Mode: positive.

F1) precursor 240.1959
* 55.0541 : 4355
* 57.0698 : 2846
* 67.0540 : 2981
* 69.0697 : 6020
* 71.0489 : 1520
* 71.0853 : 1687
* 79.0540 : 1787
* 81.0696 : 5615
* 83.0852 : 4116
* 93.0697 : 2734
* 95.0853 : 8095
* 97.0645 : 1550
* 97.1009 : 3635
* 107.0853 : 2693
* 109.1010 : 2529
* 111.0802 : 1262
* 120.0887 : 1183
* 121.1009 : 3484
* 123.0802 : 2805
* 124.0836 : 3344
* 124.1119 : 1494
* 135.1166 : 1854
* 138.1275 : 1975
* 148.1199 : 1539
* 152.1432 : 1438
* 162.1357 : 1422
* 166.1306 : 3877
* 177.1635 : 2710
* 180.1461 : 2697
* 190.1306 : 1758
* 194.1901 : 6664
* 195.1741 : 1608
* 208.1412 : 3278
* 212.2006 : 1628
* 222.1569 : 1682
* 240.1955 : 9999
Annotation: The ion is C14H26NO2+. It comes off at 9.1 min.
Assigned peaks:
55.0541 = C4H7+
57.0698 = C4H9+
67.0540 = C5H7+
69.0697 = C5H9+
71.0489 = C4H7O+
71.0853 = C5H11+
79.0540 = C6H7+
81.0696 = C6H9+
83.0852 = C6H11+
93.0697 = C7H9+
95.0853 = C7H11+
97.0645 = C6H9O+
97.1009 = C7H13+
107.0853 = C8H11+
109.1010 = C8H13+
111.0802 = C7H11O+
121.1009 = C9H13+
123.0802 = C8H11O+
124.1119 = C8H14N+
135.1166 = C10H15+
138.1275 = C9H16N+
152.1432 = C10H18N+ (loss of C4H8O2)
177.1635 = C13H21+ (loss of CH5NO2)
194.1901 = C13H24N+ (loss of CH2O2)
195.1741 = C13H23O+ (loss of CH3NO)
212.2006 = C13H26NO+ (loss of CO)
240.1955 = C14H26NO2+ precursor

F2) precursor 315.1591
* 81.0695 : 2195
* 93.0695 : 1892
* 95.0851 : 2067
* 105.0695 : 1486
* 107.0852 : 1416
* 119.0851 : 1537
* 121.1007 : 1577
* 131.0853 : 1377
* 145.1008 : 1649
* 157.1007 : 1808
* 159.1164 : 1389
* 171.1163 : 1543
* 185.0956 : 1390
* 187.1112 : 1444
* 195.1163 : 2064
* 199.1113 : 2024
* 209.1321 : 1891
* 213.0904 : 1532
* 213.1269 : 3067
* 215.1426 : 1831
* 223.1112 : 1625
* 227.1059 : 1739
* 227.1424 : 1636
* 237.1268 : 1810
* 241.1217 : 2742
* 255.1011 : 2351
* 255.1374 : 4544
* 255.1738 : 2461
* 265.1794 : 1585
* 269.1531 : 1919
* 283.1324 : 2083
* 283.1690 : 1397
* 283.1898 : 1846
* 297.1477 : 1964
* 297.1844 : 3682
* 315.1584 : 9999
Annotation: The ion is C19H23O4+. It comes off at 9.1 min.
Assigned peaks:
81.0695 = C6H9+
93.0695 = C7H9+
95.0851 = C7H11+
105.0695 = C8H9+
107.0852 = C8H11+
119.0851 = C9H11+
121.1007 = C9H13+
131.0853 = C10H11+
145.1008 = C11H13+
157.1007 = C12H13+
159.1164 = C12H15+
171.1163 = C13H15+
185.0956 = C13H13O+
187.1112 = C13H15O+
195.1163 = C15H15+
199.1113 = C14H15O+
209.1321 = C16H17+
213.0904 = C14H13O2+
213.1269 = C15H17O+
215.1426 = C15H19O+
223.1112 = C16H15O+ (loss of C3H8O3)
227.1059 = C15H15O2+ (loss of C4H8O2)
227.1424 = C16H19O+ (loss of C3H4O3)
237.1268 = C17H17O+ (loss of C2H6O3)
241.1217 = C16H17O2+ (loss of C3H6O2)
255.1011 = C16H15O3+ (loss of C3H8O)
255.1374 = C17H19O2+ (loss of C2H4O2)
269.1531 = C18H21O2+ (loss of CH2O2)
283.1324 = C18H19O3+ (loss of CH4O)
297.1477 = C19H21O3+ (loss of H2O)
315.1584 = C19H23O4+ precursor

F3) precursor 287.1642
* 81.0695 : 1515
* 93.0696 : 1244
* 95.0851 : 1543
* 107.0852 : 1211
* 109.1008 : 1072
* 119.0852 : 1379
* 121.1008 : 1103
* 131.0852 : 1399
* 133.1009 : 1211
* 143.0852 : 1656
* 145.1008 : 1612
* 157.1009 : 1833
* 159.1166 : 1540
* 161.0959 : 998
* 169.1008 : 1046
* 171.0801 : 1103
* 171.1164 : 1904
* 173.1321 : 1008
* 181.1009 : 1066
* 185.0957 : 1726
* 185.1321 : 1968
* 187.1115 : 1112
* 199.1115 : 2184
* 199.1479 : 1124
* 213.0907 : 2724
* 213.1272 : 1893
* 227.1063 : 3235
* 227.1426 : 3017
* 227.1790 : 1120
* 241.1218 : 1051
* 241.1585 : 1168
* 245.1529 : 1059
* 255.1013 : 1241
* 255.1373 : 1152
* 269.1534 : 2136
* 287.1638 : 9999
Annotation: The ion is C18H23O3+. It comes off at 9.1 min.
Assigned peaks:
81.0695 = C6H9+
93.0696 = C7H9+
95.0851 = C7H11+
107.0852 = C8H11+
109.1008 = C8H13+
119.0852 = C9H11+
121.1008 = C9H13+
131.0852 = C10H11+
133.1009 = C10H13+
143.0852 = C11H11+
145.1008 = C11H13+
157.1009 = C12H13+
159.1166 = C12H15+
161.0959 = C11H13O+
169.1008 = C13H13+
171.0801 = C12H11O+
171.1164 = C13H15+
173.1321 = C13H17+
181.1009 = C14H13+
185.0957 = C13H13O+
185.1321 = C14H17+
187.1115 = C13H15O+
199.1115 = C14H15O+ (loss of C4H8O2)
199.1479 = C15H19+ (loss of C3H4O3)
213.0907 = C14H13O2+ (loss of C4H10O)
213.1272 = C15H17O+ (loss of C3H6O2)
227.1063 = C15H15O2+ (loss of C3H8O)
227.1426 = C16H19O+ (loss of C2H4O2)
241.1218 = C16H17O2+ (loss of C2H6O)
241.1585 = C17H21O+ (loss of CH2O2)
245.1529 = C16H21O2+ (loss of C2H2O)
255.1373 = C17H19O2+ (loss of CH4O)
269.1534 = C18H21O2+ (loss of H2O)
287.1638 = C18H23O3+ precursor

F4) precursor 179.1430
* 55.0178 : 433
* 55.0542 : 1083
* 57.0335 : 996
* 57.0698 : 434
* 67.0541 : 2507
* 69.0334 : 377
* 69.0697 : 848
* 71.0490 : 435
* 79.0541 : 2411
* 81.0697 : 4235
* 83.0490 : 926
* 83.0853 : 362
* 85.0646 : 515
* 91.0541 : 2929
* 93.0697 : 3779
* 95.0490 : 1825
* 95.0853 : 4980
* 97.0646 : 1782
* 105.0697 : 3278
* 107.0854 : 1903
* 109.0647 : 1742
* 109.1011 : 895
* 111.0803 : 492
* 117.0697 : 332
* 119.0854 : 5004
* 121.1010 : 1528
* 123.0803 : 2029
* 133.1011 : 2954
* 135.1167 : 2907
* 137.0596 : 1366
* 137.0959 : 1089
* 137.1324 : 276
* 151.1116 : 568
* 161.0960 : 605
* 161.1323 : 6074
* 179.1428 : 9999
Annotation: The ion is C12H19O+. It comes off at 9.1 min.
Assigned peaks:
55.0178 = C3H3O+
55.0542 = C4H7+
57.0335 = C3H5O+
57.0698 = C4H9+
67.0541 = C5H7+
69.0334 = C4H5O+
69.0697 = C5H9+
71.0490 = C4H7O+
79.0541 = C6H7+
81.0697 = C6H9+ (loss of C6H10O)
83.0490 = C5H7O+ (loss of C7H12)
83.0853 = C6H11+ (loss of C6H8O)
85.0646 = C5H9O+ (loss of C7H10)
91.0541 = C7H7+ (loss of C5H12O)
93.0697 = C7H9+ (loss of C5H10O)
95.0490 = C6H7O+ (loss of C6H12)
95.0853 = C7H11+ (loss of C5H8O)
97.0646 = C6H9O+ (loss of C6H10)
105.0697 = C8H9+ (loss of C4H10O)
107.0854 = C8H11+ (loss of C4H8O)
109.0647 = C7H9O+ (loss of C5H10)
109.1011 = C8H13+ (loss of C4H6O)
111.0803 = C7H11O+ (loss of C5H8)
117.0697 = C9H9+ (loss of C3H10O)
119.0854 = C9H11+ (loss of C3H8O)
121.1010 = C9H13+ (loss of C3H6O)
123.0803 = C8H11O+ (loss of C4H8)
133.1011 = C10H13+ (loss of C2H6O)
135.1167 = C10H15+ (loss of C2H4O)
137.0959 = C9H13O+ (loss of C3H6)
137.1324 = C10H17+ (loss of C2H2O)
151.1116 = C10H15O+ (loss of C2H4)
161.1323 = C12H17+ (loss of H2O)
179.1428 = C12H19O+ precursor

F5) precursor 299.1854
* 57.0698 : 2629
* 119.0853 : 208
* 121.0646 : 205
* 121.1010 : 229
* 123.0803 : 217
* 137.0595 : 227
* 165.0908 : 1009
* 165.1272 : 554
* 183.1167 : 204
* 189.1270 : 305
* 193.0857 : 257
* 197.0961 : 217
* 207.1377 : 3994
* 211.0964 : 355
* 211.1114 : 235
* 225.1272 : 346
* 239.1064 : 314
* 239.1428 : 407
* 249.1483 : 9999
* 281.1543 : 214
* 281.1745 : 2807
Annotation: The ion is C16H27O5+. It comes off at 9.2 min.
Assigned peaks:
57.0698 = C4H9+
165.0908 = C10H13O2+
165.1272 = C11H17O+
207.1377 = C13H19O2+ (loss of C3H8O3)
249.1483 = C15H21O3+ (loss of CH6O2)
281.1745 = C16H25O4+ (loss of H2O)

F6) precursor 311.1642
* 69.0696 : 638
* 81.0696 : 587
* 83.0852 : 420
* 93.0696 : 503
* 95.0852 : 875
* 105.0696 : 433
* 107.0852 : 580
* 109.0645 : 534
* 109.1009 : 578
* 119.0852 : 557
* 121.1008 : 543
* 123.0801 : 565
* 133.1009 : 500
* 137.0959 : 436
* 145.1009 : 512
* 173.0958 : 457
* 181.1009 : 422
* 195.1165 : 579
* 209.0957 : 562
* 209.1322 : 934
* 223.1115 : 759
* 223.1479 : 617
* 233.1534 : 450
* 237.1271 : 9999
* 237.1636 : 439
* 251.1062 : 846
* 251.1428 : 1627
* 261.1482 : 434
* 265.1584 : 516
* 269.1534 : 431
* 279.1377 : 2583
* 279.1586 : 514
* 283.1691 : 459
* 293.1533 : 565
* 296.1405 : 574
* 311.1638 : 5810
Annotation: The ion is C20H23O3+. It comes off at 9.2 min.
Assigned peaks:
69.0696 = C5H9+
81.0696 = C6H9+
83.0852 = C6H11+
93.0696 = C7H9+
95.0852 = C7H11+
105.0696 = C8H9+
107.0852 = C8H11+
109.0645 = C7H9O+
109.1009 = C8H13+
119.0852 = C9H11+
121.1008 = C9H13+
123.0801 = C8H11O+
133.1009 = C10H13+
137.0959 = C9H13O+
145.1009 = C11H13+
173.0958 = C12H13O+
181.1009 = C14H13+
195.1165 = C15H15+
209.0957 = C15H13O+
209.1322 = C16H17+
223.1115 = C16H15O+ (loss of C4H8O2)
223.1479 = C17H19+ (loss of C3H4O3)
237.1271 = C17H17O+ (loss of C3H6O2)
237.1636 = C18H21+ (loss of C2H2O3)
251.1062 = C17H15O2+ (loss of C3H8O)
251.1428 = C18H19O+ (loss of C2H4O2)
261.1482 = C16H21O3+ (loss of C4H2)
265.1584 = C19H21O+ (loss of CH2O2)
269.1534 = C18H21O2+ (loss of C2H2O)
279.1377 = C19H19O2+ (loss of CH4O)
283.1691 = C19H23O2+ (loss of CO)
293.1533 = C20H21O2+ (loss of H2O)
311.1638 = C20H23O3+ precursor

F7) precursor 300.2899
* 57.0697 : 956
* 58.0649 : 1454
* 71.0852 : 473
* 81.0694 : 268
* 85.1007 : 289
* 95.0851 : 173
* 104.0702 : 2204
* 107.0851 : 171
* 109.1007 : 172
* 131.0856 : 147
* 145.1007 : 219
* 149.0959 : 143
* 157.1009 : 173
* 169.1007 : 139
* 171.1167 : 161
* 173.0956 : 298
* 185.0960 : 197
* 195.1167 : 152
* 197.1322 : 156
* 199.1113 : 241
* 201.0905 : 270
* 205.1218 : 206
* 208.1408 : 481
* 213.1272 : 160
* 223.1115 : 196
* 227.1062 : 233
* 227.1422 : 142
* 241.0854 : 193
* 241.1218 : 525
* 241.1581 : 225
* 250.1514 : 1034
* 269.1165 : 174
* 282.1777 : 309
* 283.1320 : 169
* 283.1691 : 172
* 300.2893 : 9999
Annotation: The ion is C18H38NO2+. Class: Carboxylic acids and derivatives. It comes off at 9.2 min.
Assigned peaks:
57.0697 = C4H9+
58.0649 = C3H8N+
71.0852 = C5H11+
81.0694 = C6H9+
85.1007 = C6H13+
95.0851 = C7H11+
104.0702 = C4H10NO2+
107.0851 = C8H11+
109.1007 = C8H13+
300.2893 = C18H38NO2+ precursor

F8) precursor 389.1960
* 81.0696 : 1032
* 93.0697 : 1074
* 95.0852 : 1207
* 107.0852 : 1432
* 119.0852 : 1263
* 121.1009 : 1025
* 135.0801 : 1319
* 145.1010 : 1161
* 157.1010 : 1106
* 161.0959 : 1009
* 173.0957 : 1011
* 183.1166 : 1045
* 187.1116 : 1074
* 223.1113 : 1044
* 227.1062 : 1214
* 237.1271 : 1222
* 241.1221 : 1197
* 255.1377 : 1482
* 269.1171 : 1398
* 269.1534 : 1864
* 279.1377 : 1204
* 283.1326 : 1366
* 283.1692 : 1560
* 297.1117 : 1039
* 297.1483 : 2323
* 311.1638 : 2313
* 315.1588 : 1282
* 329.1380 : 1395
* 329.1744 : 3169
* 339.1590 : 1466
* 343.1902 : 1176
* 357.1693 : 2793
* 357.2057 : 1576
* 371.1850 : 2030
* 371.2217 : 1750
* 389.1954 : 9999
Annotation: The ion is C22H29O6+. It comes off at 9.2 min.
Assigned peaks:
81.0696 = C6H9+
93.0697 = C7H9+
95.0852 = C7H11+
107.0852 = C8H11+
119.0852 = C9H11+
121.1009 = C9H13+
135.0801 = C9H11O+
145.1010 = C11H13+
157.1010 = C12H13+
161.0959 = C11H13O+
173.0957 = C12H13O+
183.1166 = C14H15+
187.1116 = C13H15O+
223.1113 = C16H15O+
227.1062 = C15H15O2+
237.1271 = C17H17O+
241.1221 = C16H17O2+
255.1377 = C17H19O2+
269.1171 = C17H17O3+
269.1534 = C18H21O2+
279.1377 = C19H19O2+
283.1326 = C18H19O3+
283.1692 = C19H23O2+
297.1483 = C19H21O3+ (loss of C3H8O3)
311.1638 = C20H23O3+ (loss of C2H6O3)
315.1588 = C19H23O4+ (loss of C3H6O2)
329.1380 = C19H21O5+ (loss of C3H8O)
329.1744 = C20H25O4+ (loss of C2H4O2)
339.1590 = C21H23O4+ (loss of CH6O2)
343.1902 = C21H27O4+ (loss of CH2O2)
357.1693 = C21H25O5+ (loss of CH4O)
371.1850 = C22H27O5+ (loss of H2O)
389.1954 = C22H29O6+ precursor

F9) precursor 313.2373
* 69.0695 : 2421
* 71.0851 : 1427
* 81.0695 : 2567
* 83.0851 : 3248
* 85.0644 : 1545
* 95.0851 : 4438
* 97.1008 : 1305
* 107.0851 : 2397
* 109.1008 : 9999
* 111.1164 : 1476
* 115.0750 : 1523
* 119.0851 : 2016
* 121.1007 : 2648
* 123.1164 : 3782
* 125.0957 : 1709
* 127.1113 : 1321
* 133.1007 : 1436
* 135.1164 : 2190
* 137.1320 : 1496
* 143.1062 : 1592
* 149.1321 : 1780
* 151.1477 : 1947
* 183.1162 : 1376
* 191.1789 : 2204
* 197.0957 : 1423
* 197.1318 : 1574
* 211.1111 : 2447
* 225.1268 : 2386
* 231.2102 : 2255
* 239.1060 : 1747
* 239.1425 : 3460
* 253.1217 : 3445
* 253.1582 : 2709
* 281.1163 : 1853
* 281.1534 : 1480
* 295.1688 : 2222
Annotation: The ion is C18H33O4+. It comes off at 9.2 min.
Assigned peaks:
69.0695 = C5H9+
71.0851 = C5H11+
81.0695 = C6H9+
83.0851 = C6H11+
85.0644 = C5H9O+
95.0851 = C7H11+
97.1008 = C7H13+
107.0851 = C8H11+
109.1008 = C8H13+
111.1164 = C8H15+
115.0750 = C6H11O2+
119.0851 = C9H11+
121.1007 = C9H13+
123.1164 = C9H15+
125.0957 = C8H13O+
127.1113 = C8H15O+
133.1007 = C10H13+
135.1164 = C10H15+
137.1320 = C10H17+
143.1062 = C8H15O2+
149.1321 = C11H17+
151.1477 = C11H19+
191.1789 = C14H23+
197.1318 = C15H17+
231.2102 = C17H27+ (loss of CH6O4)

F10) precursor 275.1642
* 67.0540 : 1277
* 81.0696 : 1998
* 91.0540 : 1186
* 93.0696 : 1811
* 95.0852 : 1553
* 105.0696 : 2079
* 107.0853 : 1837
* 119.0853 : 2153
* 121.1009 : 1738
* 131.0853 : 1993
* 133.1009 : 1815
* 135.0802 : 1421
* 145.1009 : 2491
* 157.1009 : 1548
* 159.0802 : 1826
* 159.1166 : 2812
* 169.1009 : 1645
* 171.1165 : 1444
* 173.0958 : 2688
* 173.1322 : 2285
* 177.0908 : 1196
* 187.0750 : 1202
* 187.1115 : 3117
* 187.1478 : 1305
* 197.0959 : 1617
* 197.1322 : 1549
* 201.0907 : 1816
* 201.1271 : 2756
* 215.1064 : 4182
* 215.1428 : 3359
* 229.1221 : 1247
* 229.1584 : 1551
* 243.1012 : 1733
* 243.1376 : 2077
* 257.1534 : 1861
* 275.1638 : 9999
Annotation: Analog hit: parthenolide | C=C1C(=O)OC2C1CCC(C)=CCCC1(C)OC21 | [M+H]+ | delta +26.0157 | +C2H2. That gives C17H22O3 ([M+H]+). The formula is firmer than the structure. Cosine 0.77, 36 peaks. It comes off at 9.2 min.
Assigned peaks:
67.0540 = C5H7+
81.0696 = C6H9+
91.0540 = C7H7+
93.0696 = C7H9+
95.0852 = C7H11+
105.0696 = C8H9+
107.0853 = C8H11+
119.0853 = C9H11+
121.1009 = C9H13+
131.0853 = C10H11+
133.1009 = C10H13+
135.0802 = C9H11O+
145.1009 = C11H13+
157.1009 = C12H13+
159.0802 = C11H11O+
159.1166 = C12H15+
169.1009 = C13H13+
171.1165 = C13H15+
173.0958 = C12H13O+
173.1322 = C13H17+
177.0908 = C11H13O2+ (loss of C6H10O)
187.1115 = C13H15O+ (loss of C4H8O2)
187.1478 = C14H19+ (loss of C3H4O3)
197.0959 = C14H13O+ (loss of C3H10O2)
197.1322 = C15H17+ (loss of C2H6O3)
201.0907 = C13H13O2+ (loss of C4H10O)
201.1271 = C14H17O+ (loss of C3H6O2)
215.1064 = C14H15O2+ (loss of C3H8O)
215.1428 = C15H19O+ (loss of C2H4O2)
229.1221 = C15H17O2+ (loss of C2H6O)
229.1584 = C16H21O+ (loss of CH2O2)
257.1534 = C17H21O2+ (loss of H2O)
275.1638 = C17H23O3+ precursor

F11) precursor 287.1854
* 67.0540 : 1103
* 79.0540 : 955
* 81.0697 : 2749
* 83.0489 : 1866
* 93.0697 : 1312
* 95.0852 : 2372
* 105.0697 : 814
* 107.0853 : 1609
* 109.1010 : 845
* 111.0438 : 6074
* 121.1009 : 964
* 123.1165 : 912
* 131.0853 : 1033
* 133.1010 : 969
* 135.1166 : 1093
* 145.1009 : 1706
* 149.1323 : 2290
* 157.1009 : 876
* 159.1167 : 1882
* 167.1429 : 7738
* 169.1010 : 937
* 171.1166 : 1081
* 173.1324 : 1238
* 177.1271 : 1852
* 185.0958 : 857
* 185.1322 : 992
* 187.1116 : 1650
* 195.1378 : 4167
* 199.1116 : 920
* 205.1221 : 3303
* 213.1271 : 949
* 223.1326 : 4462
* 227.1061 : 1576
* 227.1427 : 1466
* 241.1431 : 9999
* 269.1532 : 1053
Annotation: Ion C15H27O5+, likely [M+H]+ of C15H26O5; structure open. It comes off at 9.2 min.
Assigned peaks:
67.0540 = C5H7+
79.0540 = C6H7+
81.0697 = C6H9+
83.0489 = C5H7O+
93.0697 = C7H9+
95.0852 = C7H11+
105.0697 = C8H9+
107.0853 = C8H11+
109.1010 = C8H13+
111.0438 = C6H7O2+
121.1009 = C9H13+
123.1165 = C9H15+
131.0853 = C10H11+
133.1010 = C10H13+
135.1166 = C10H15+
145.1009 = C11H13+
149.1323 = C11H17+
157.1009 = C12H13+
159.1167 = C12H15+
167.1429 = C11H19O+
169.1010 = C13H13+
171.1166 = C13H15+
173.1324 = C13H17+
177.1271 = C12H17O+
185.0958 = C13H13O+
185.1322 = C14H17+
187.1116 = C13H15O+
195.1378 = C12H19O2+ (loss of C3H8O3)
199.1116 = C14H15O+ (loss of CH12O4)
205.1221 = C13H17O2+ (loss of C2H10O3)
223.1326 = C13H19O3+ (loss of C2H8O2)
241.1431 = C13H21O4+ (loss of C2H6O)

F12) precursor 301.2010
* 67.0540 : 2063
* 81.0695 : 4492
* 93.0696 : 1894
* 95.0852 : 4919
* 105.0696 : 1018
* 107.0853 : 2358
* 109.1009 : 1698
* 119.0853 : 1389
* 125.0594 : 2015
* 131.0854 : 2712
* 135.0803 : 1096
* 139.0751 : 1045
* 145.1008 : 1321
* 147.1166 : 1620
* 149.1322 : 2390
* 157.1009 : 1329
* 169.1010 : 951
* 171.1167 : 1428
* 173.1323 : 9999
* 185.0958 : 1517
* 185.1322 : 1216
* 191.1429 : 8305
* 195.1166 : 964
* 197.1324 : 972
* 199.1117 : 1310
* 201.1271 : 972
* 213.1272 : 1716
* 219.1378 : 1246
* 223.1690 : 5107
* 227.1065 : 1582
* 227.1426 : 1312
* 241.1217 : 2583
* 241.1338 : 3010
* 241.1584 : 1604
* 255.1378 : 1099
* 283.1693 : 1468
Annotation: Ion C16H29O5+, likely [M+H]+ of C16H28O5; structure open. It comes off at 9.3 min.
Assigned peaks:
67.0540 = C5H7+
81.0695 = C6H9+
93.0696 = C7H9+
95.0852 = C7H11+
105.0696 = C8H9+
107.0853 = C8H11+
109.1009 = C8H13+
119.0853 = C9H11+
125.0594 = C7H9O2+
131.0854 = C10H11+
135.0803 = C9H11O+
139.0751 = C8H11O2+
145.1008 = C11H13+
147.1166 = C11H15+
149.1322 = C11H17+
157.1009 = C12H13+
169.1010 = C13H13+
171.1167 = C13H15+
173.1323 = C13H17+
185.0958 = C13H13O+
185.1322 = C14H17+
191.1429 = C13H19O+
197.1324 = C15H17+
199.1117 = C14H15O+
201.1271 = C14H17O+
213.1272 = C15H17O+ (loss of CH12O4)
219.1378 = C14H19O2+ (loss of C2H10O3)
223.1690 = C14H23O2+ (loss of C2H6O3)

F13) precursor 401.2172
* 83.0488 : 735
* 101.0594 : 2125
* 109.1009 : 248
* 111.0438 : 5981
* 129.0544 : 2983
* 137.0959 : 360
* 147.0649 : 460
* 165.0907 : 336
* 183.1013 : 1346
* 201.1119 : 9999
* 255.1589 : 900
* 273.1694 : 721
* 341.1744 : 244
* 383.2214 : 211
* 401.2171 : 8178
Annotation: The ion is C20H33O8+. Class: Carboxylic acids and derivatives. It comes off at 9.3 min.
Assigned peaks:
83.0488 = C5H7O+
101.0594 = C5H9O2+
111.0438 = C6H7O2+
129.0544 = C6H9O3+
147.0649 = C6H11O4+
183.1013 = C10H15O3+
201.1119 = C10H17O4+
255.1589 = C14H23O4+
273.1694 = C14H25O5+
401.2171 = C20H33O8+ precursor

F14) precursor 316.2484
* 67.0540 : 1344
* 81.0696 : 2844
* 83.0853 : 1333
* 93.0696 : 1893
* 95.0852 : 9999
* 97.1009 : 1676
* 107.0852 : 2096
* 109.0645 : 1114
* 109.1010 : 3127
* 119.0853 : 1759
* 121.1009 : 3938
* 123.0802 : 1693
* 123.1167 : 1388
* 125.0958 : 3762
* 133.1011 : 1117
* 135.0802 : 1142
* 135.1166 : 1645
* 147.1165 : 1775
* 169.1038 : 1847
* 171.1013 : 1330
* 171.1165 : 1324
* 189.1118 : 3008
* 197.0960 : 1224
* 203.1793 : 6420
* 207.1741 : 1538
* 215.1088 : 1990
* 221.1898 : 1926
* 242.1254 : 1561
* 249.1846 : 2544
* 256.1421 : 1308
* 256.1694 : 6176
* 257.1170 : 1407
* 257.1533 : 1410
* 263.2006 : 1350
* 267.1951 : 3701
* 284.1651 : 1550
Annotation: The ion is C17H34NO4+. It comes off at 9.4 min.
Assigned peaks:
67.0540 = C5H7+
81.0696 = C6H9+
83.0853 = C6H11+
93.0696 = C7H9+
95.0852 = C7H11+
97.1009 = C7H13+
107.0852 = C8H11+
109.0645 = C7H9O+
109.1010 = C8H13+
119.0853 = C9H11+
121.1009 = C9H13+
123.0802 = C8H11O+
123.1167 = C9H15+
125.0958 = C8H13O+
133.1011 = C10H13+
135.0802 = C9H11O+
135.1166 = C10H15+
147.1165 = C11H15+
171.1013 = C9H15O3+
171.1165 = C13H15+
189.1118 = C9H17O4+
203.1793 = C15H23+
207.1741 = C14H23O+
221.1898 = C15H25O+ (loss of C2H9NO3)
249.1846 = C16H25O2+ (loss of CH9NO2)
263.2006 = C17H27O2+ (loss of 2 H2O + NH3)
267.1951 = C16H27O3+ (loss of CH7NO)

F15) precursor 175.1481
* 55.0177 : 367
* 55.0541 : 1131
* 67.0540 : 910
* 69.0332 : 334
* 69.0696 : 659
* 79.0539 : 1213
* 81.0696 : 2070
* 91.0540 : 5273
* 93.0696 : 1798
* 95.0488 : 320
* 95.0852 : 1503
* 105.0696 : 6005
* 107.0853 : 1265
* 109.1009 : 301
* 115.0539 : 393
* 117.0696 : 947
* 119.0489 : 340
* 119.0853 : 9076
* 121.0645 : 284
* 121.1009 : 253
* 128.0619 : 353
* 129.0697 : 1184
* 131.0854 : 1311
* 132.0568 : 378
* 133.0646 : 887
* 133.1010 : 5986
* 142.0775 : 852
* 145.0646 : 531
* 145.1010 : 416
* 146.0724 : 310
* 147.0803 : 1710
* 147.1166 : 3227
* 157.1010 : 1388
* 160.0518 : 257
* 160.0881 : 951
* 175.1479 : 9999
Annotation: The ion is C13H19+. It comes off at 9.4 min.
Assigned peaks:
55.0541 = C4H7+
67.0540 = C5H7+
69.0696 = C5H9+
79.0539 = C6H7+ (loss of C7H12)
81.0696 = C6H9+ (loss of C7H10)
91.0540 = C7H7+ (loss of C6H12)
93.0696 = C7H9+ (loss of C6H10)
95.0852 = C7H11+ (loss of C6H8)
105.0696 = C8H9+ (loss of C5H10)
107.0853 = C8H11+ (loss of C5H8)
117.0696 = C9H9+ (loss of C4H10)
119.0853 = C9H11+ (loss of C4H8)
131.0854 = C10H11+ (loss of C3H8)
133.1010 = C10H13+ (loss of C3H6)
145.1010 = C11H13+ (loss of C2H6)
147.1166 = C11H15+ (loss of C2H4)
175.1479 = C13H19+ precursor

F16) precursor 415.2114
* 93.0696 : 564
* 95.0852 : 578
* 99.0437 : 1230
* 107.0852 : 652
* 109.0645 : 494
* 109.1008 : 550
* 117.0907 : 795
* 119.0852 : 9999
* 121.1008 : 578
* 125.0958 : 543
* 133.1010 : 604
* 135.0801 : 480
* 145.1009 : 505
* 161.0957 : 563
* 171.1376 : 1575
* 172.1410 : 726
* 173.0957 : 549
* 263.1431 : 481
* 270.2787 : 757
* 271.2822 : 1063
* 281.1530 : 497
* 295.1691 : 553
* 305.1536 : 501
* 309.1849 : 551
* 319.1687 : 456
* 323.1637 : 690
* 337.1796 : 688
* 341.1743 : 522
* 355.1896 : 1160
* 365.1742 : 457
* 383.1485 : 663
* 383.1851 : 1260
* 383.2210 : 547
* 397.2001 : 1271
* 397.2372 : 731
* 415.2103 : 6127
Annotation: The ion is C24H31O6+. It comes off at 9.4 min.
Assigned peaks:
93.0696 = C7H9+
95.0852 = C7H11+
99.0437 = C5H7O2+
107.0852 = C8H11+
109.0645 = C7H9O+
109.1008 = C8H13+
117.0907 = C6H13O2+
119.0852 = C9H11+
121.1008 = C9H13+
125.0958 = C8H13O+
133.1010 = C10H13+
135.0801 = C9H11O+
145.1009 = C11H13+
161.0957 = C11H13O+
171.1376 = C10H19O2+
173.0957 = C12H13O+
263.1431 = C19H19O+
281.1530 = C19H21O2+
295.1691 = C20H23O2+
305.1536 = C21H21O2+
309.1849 = C21H25O2+
319.1687 = C22H23O2+ (loss of C2H8O4)
323.1637 = C21H23O3+ (loss of C3H8O3)
337.1796 = C22H25O3+ (loss of C2H6O3)
341.1743 = C21H25O4+ (loss of C3H6O2)
355.1896 = C22H27O4+ (loss of C2H4O2)
365.1742 = C23H25O4+ (loss of CH6O2)
383.1851 = C23H27O5+ (loss of CH4O)
397.2001 = C24H29O5+ (loss of H2O)
415.2103 = C24H31O6+ precursor

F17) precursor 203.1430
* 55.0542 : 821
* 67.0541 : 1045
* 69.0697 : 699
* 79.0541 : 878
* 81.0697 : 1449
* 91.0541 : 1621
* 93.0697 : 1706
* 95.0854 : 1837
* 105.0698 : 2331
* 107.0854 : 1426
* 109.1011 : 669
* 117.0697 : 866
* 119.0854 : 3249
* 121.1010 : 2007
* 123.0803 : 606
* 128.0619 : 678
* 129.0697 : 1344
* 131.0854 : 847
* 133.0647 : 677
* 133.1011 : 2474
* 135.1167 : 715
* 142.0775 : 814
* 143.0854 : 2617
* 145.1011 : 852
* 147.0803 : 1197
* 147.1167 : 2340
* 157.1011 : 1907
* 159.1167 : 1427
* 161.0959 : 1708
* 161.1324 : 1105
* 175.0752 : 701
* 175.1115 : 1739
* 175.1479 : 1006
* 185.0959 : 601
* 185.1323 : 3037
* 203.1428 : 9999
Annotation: The ion is C14H19O+. It comes off at 9.4 min.
Assigned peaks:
55.0542 = C4H7+
67.0541 = C5H7+
69.0697 = C5H9+
79.0541 = C6H7+
81.0697 = C6H9+
91.0541 = C7H7+
93.0697 = C7H9+
95.0854 = C7H11+
105.0698 = C8H9+ (loss of C6H10O)
107.0854 = C8H11+ (loss of C6H8O)
109.1011 = C8H13+ (loss of C6H6O)
117.0697 = C9H9+ (loss of C5H10O)
119.0854 = C9H11+ (loss of C5H8O)
121.1010 = C9H13+ (loss of C5H6O)
123.0803 = C8H11O+ (loss of C6H8)
128.0619 = C10H8+•
129.0697 = C10H9+ (loss of C4H10O)
131.0854 = C10H11+ (loss of C4H8O)
133.0647 = C9H9O+ (loss of C5H10)
133.1011 = C10H13+ (loss of C4H6O)
135.1167 = C10H15+ (loss of C4H4O)
142.0775 = C11H10+•
143.0854 = C11H11+ (loss of C3H8O)
145.1011 = C11H13+ (loss of C3H6O)
147.0803 = C10H11O+ (loss of C4H8)
147.1167 = C11H15+ (loss of C3H4O)
157.1011 = C12H13+ (loss of C2H6O)
159.1167 = C12H15+ (loss of C2H4O)
161.0959 = C11H13O+ (loss of C3H6)
161.1324 = C12H17+ (loss of C2H2O)
175.1115 = C12H15O+ (loss of C2H4)
175.1479 = C13H19+ (loss of CO)
185.1323 = C14H17+ (loss of H2O)
203.1428 = C14H19O+ precursor

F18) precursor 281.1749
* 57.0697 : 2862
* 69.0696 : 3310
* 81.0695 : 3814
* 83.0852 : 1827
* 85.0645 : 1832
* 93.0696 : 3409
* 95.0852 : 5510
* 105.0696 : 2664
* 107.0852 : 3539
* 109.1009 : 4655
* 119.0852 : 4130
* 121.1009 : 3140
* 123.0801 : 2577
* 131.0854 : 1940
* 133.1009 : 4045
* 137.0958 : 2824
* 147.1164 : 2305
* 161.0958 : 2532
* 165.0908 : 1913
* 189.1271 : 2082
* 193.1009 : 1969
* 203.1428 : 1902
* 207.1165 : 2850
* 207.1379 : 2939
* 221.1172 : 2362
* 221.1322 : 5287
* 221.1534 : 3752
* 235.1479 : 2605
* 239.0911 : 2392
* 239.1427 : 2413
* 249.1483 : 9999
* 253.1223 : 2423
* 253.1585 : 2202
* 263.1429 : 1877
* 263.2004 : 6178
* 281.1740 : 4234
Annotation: The ion is C16H25O4+. It comes off at 9.4 min.
Assigned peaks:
57.0697 = C4H9+
69.0696 = C5H9+
81.0695 = C6H9+
83.0852 = C6H11+
85.0645 = C5H9O+
93.0696 = C7H9+
95.0852 = C7H11+
105.0696 = C8H9+
107.0852 = C8H11+
109.1009 = C8H13+
119.0852 = C9H11+
121.1009 = C9H13+
123.0801 = C8H11O+
131.0854 = C10H11+
133.1009 = C10H13+
137.0958 = C9H13O+
147.1164 = C11H15+
161.0958 = C11H13O+
165.0908 = C10H13O2+
189.1271 = C13H17O+ (loss of C3H8O3)
193.1009 = C15H13+ (loss of CH12O4)
203.1428 = C14H19O+ (loss of C2H6O3)
207.1379 = C13H19O2+ (loss of C3H6O2)
221.1172 = C13H17O3+ (loss of C3H8O)
221.1534 = C14H21O2+ (loss of C2H4O2)
249.1483 = C15H21O3+ (loss of CH4O)
281.1740 = C16H25O4+ precursor

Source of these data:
Mass spectrometer: Orbitrap Fusion Lumos
Preparation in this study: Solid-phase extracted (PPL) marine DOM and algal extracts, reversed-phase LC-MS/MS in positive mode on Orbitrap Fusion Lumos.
Material: marine dissolved organic matter
Method: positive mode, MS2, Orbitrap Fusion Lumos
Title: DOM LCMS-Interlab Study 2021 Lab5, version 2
